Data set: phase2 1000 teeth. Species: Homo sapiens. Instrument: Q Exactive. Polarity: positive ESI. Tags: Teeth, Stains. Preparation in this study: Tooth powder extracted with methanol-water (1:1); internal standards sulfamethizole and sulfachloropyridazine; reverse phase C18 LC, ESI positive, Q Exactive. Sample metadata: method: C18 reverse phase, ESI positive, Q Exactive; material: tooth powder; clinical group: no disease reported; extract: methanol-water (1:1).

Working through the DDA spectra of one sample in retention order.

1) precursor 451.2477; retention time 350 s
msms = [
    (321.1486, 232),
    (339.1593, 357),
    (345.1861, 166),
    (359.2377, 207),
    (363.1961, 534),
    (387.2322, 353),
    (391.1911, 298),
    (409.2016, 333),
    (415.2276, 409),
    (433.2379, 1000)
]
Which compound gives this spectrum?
The ion is C28H35O5+.
Peaks:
- m/z 321.1486 C21H21O3+
- m/z 339.1593 C21H23O4+
- m/z 345.1861 C24H25O2+
- m/z 359.2377 C26H31O+
- m/z 363.1961 C24H27O3+
- m/z 387.2322 C27H31O2+
- m/z 391.1911 C25H27O4+
- m/z 409.2016 C25H29O5+
- m/z 415.2276 C28H31O3+
- m/z 433.2379 C28H33O4+

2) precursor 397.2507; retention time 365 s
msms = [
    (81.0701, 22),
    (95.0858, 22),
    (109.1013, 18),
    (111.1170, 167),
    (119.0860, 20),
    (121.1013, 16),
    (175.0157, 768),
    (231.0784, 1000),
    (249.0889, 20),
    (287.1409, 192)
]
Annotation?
The ion is C24H38KO2+. Another ion of the same compound would help confirm this.
Peaks:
- m/z 111.1170 C8H15+
- m/z 175.0157 C8H8KO2+
- m/z 231.0784 C12H16KO2+
- m/z 287.1409 C16H24KO2+

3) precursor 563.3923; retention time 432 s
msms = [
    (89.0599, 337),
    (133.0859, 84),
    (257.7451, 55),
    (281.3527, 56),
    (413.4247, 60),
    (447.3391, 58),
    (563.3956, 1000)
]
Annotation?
Likely formula C31H56O7 ([M+Na]+, ion C31H56NaO7+). Likely class: Fatty Acyls. Another ion of the same compound would help confirm this.

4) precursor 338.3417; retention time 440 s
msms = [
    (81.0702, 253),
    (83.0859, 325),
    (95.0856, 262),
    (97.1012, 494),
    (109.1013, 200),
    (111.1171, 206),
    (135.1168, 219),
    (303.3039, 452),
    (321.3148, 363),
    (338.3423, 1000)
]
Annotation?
[M+H]+ of FA 22:1 amide, C22H43NO.
Peaks:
- m/z 81.0702 C6H9+
- m/z 83.0859 C6H11+
- m/z 95.0856 C7H11+
- m/z 97.1012 C7H13+
- m/z 109.1013 C8H13+
- m/z 111.1171 C8H15+
- m/z 135.1168 C10H15+
- m/z 303.3039 C22H39+
- m/z 321.3148 C22H41O+
- m/z 338.3423 precursor
